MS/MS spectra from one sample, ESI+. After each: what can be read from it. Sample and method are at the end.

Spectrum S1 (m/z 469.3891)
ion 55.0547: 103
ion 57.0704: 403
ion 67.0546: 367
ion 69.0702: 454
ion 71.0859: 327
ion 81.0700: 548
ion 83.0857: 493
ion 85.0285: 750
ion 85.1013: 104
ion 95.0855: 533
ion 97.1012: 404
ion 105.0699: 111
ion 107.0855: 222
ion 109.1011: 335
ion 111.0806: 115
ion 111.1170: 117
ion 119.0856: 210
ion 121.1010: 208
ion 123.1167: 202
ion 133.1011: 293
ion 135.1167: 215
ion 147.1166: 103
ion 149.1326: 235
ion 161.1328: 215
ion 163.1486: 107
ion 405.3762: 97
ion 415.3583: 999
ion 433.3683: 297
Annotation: Level 4: C28H52O5 | [M+H]+. Retention 8.3 min.

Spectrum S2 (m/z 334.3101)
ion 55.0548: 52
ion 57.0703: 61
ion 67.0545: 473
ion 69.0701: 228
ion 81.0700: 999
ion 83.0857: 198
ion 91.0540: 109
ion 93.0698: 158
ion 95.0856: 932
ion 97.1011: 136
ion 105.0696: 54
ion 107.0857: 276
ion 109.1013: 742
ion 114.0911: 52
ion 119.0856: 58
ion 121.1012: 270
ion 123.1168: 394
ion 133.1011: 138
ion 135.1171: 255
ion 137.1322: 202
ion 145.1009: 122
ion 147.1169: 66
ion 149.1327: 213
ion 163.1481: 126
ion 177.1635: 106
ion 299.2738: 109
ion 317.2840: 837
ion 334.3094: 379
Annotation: Ion formula C22H40NO+; adduct and structure open. Estimated probability 1.00. Retention 8.3 min.

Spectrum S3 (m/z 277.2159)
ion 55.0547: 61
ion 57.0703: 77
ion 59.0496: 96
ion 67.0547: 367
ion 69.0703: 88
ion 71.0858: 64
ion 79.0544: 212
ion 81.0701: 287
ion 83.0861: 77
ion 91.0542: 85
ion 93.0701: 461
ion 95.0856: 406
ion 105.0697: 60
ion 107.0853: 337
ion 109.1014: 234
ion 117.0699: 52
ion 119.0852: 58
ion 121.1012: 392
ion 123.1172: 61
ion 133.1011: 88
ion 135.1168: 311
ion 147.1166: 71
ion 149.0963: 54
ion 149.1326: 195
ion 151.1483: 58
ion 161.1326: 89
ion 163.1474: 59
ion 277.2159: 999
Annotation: C18H30O3, seen as [M+H-H2O]+: FA 18:3;O. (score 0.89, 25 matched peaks). Retention 8.3 min.

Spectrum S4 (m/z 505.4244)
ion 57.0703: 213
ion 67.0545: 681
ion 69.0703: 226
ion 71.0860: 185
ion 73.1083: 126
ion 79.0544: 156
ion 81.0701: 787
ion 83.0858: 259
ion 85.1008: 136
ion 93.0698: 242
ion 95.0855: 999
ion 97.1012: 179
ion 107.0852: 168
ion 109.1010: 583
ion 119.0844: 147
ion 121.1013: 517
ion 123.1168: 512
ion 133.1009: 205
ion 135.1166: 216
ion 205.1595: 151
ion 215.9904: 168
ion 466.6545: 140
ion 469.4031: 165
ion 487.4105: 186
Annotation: Ion formula C32H57O4+; adduct and structure open. Estimated probability 0.98. Retention 8.3 min.

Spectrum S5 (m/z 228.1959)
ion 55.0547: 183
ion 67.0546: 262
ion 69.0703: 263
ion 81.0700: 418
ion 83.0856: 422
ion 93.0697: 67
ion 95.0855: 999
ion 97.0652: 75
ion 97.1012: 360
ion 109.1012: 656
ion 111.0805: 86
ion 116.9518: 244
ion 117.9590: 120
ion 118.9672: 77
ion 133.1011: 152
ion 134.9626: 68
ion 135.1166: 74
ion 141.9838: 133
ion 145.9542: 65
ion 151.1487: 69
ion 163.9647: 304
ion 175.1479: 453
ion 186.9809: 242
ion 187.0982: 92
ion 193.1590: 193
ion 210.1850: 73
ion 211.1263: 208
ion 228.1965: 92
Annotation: Ion formula C13H26NO2+; adduct and structure open. Estimated probability 1.00. Retention 8.3 min.

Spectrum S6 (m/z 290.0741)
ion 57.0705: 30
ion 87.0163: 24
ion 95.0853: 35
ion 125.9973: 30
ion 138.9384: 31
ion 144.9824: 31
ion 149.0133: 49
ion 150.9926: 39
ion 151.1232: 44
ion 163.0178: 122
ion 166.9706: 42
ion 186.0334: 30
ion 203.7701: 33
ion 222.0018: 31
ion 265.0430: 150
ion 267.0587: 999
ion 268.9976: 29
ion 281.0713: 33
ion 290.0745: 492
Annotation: Unknown. Retention 8.3 min.

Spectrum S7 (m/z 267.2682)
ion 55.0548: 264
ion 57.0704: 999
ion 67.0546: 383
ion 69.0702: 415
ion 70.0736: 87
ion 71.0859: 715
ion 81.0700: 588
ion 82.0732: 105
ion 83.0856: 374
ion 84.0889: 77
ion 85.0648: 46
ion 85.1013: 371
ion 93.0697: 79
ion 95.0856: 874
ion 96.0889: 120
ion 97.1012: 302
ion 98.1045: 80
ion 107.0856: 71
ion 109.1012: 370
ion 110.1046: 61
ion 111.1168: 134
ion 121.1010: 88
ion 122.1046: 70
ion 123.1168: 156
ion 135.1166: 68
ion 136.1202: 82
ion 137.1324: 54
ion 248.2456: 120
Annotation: C18H35O+; most likely C18H34O as [M+H]+. No structure assigned. Estimated probability 0.70. Retention 8.4 min.
Chance of each structure for C18H34O [M+H]+: octadec-1-yn-3-ol, C#CC(O)CCCCCCCCCCCCCCC 5%; octadec-1-en-5-one, C=CCCC(=O)CCCCCCCCCCCCC 5%; octadec-17-en-6-one, C=CCCCCCCCCCCC(=O)CCCCC 4%; not listed 86%

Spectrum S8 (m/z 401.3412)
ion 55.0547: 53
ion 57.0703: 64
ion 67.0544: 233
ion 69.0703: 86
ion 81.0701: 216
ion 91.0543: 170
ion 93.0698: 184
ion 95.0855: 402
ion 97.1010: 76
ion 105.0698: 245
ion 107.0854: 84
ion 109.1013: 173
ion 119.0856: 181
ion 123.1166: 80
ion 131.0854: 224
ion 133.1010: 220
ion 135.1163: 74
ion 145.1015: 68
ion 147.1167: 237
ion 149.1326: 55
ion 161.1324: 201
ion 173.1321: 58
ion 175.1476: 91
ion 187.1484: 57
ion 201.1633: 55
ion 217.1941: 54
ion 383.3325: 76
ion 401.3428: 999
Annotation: Ion formula C27H45O2+; adduct and structure open. Estimated probability 0.98. Retention 8.4 min.

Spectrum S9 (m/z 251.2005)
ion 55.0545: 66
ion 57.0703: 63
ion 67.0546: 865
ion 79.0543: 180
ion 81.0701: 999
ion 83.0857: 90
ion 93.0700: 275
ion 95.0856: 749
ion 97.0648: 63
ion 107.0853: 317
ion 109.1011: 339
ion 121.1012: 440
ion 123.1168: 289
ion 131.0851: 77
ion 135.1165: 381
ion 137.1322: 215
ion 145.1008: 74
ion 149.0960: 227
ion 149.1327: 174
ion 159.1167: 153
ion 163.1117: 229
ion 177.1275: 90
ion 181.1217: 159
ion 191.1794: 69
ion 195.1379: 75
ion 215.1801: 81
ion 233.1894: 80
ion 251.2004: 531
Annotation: Ion formula C16H27O2+; adduct and structure open. Estimated probability 1.00. Retention 8.5 min.

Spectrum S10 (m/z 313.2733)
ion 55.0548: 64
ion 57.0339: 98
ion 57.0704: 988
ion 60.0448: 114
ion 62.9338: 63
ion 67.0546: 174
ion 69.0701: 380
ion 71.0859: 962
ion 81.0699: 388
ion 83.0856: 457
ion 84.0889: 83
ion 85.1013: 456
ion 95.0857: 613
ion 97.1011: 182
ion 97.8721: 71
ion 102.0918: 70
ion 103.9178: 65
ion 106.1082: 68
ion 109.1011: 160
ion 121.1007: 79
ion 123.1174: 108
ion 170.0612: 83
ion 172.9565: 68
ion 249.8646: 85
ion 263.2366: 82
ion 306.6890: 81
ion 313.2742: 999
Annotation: Ion formula C19H37O3+; adduct and structure open. Likely class: Glycerolipids. Estimated probability 1.00. Retention 8.5 min.

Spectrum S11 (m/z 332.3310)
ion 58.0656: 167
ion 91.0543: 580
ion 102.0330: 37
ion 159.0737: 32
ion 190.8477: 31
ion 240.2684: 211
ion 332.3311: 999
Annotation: Ion formula C23H42N+; adduct and structure open. Estimated probability 1.00. Retention 8.5 min.

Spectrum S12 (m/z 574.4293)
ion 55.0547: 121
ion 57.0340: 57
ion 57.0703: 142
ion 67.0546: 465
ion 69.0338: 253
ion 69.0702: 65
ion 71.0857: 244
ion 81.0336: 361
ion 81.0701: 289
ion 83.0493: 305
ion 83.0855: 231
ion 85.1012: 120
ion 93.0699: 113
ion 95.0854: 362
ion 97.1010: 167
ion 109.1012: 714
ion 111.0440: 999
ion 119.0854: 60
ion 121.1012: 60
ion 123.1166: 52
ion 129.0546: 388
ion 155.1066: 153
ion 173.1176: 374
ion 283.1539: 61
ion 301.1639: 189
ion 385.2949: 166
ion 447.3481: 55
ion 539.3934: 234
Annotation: C31H60NO8+; most likely C31H56O8 as [M+NH4]+. No structure assigned. Estimated probability 0.98. Retention 8.6 min.

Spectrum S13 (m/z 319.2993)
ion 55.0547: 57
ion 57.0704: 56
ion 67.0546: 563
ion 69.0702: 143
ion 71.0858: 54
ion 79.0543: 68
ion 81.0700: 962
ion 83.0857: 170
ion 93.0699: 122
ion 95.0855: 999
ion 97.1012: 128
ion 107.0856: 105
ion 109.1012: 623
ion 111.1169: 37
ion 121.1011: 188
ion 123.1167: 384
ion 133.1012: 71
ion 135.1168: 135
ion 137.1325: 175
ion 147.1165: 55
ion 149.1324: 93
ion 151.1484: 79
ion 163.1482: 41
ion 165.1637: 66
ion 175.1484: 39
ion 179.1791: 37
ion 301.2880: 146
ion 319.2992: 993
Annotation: Ion formula C22H39O+; adduct and structure open. Estimated probability 1.00. Retention 8.6 min.

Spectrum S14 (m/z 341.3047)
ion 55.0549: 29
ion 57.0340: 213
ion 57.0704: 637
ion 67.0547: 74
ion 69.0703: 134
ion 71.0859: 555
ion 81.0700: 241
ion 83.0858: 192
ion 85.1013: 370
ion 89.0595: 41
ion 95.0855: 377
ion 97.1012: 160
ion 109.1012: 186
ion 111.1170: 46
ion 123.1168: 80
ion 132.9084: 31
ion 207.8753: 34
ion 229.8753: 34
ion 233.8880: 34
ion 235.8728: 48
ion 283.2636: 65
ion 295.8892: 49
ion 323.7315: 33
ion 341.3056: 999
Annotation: Ion formula C21H41O3+; adduct and structure open. Likely class: Glycerolipids. Estimated probability 1.00. Retention 8.6 min.

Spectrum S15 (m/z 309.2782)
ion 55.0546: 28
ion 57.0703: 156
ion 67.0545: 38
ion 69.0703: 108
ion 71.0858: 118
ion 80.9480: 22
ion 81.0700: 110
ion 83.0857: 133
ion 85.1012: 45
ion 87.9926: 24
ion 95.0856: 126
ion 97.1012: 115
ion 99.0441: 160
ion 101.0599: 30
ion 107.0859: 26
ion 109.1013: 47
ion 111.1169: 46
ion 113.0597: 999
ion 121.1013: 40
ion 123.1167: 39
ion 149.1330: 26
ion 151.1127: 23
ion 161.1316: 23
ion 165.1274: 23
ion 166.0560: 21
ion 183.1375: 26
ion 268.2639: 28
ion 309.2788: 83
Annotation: Ion formula C20H37O2+; adduct and structure open. Estimated probability 0.99. Retention 8.6 min.

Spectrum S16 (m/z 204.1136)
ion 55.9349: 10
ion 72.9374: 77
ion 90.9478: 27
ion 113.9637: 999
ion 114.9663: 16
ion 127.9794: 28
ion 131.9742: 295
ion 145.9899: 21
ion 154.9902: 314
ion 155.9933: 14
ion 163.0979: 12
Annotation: No confident match or formula. Retention 8.6 min.

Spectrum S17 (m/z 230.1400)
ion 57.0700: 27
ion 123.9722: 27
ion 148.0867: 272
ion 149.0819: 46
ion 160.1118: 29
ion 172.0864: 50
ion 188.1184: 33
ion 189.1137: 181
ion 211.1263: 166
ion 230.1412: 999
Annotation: Ion formula C12H16N5+; adduct and structure open. Estimated probability 0.99. Retention 8.7 min.

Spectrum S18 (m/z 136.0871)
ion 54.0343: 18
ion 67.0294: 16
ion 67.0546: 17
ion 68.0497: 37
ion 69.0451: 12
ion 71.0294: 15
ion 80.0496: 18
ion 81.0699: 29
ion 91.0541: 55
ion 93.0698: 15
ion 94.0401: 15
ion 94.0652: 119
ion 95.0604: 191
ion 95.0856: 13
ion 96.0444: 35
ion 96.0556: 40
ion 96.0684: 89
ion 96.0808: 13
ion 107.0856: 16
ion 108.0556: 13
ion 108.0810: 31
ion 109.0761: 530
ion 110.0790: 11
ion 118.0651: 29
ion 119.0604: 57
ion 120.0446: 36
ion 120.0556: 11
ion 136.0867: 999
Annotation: Ion formula C7H10N3+; adduct and structure open. Estimated probability 1.00. Retention 8.7 min.

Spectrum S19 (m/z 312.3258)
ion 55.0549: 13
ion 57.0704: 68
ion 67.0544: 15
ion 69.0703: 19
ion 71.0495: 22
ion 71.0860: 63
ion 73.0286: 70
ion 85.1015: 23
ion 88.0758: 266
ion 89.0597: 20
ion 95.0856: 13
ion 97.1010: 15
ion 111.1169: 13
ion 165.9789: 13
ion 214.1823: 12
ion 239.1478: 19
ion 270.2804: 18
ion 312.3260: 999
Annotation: C20H42NO+; most likely C20H41NO as [M+H]+. No structure assigned. Estimated probability 0.96. Retention 8.7 min.
Chance of each structure for C20H41NO [M+H]+: N-hexadecylbutanamide, CCCCCCCCCCCCCCCCNC(=O)CCC 35%; N-hexadecyl-2-methylpropanamide, CCCCCCCCCCCCCCCCNC(=O)C(C)C 4%; not listed 61%

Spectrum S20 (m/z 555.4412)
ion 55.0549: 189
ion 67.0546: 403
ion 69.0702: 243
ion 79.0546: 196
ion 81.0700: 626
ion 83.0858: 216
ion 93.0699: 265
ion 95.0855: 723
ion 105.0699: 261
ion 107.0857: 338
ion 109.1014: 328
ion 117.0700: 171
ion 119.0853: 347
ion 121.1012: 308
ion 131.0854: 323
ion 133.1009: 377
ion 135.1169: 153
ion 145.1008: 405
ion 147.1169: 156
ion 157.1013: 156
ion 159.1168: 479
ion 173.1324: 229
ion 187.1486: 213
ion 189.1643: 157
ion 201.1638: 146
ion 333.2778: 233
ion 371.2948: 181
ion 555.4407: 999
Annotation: Ion formula C36H59O4+; adduct and structure open. Estimated probability 0.97. Retention 8.7 min.

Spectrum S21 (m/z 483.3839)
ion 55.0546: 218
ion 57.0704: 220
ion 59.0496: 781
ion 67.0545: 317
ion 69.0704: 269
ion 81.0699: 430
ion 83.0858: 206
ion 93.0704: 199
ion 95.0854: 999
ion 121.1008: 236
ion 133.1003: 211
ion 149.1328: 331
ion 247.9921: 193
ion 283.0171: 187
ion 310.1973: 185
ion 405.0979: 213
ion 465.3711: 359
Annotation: Ion formula probably C32H51O3+. Estimated probability 0.88. Retention 8.7 min.

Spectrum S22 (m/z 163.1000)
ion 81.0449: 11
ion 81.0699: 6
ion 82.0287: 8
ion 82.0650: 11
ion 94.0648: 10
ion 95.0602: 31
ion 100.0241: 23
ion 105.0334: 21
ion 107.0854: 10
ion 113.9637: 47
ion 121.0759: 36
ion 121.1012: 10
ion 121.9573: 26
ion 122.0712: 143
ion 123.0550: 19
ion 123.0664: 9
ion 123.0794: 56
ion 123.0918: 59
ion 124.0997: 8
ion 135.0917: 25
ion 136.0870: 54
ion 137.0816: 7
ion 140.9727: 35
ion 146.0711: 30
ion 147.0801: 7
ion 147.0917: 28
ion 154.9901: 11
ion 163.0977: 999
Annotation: Ion formula C8H11N4+; adduct and structure open. Estimated probability 0.92. Retention 8.7 min.

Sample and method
Source: Mus musculus
MS platform: Q Exactive
Sample metadata: strain: C57BL/6N; health: healthy; treatment: control (no sleep deprivation); material: serum; method: C18 reverse phase, positive mode, Q Exactive; extract: methanol-water (4:1)
Title: ONR Primary - plasma
Tags: sleep, GNPS, plasma, metabolomics
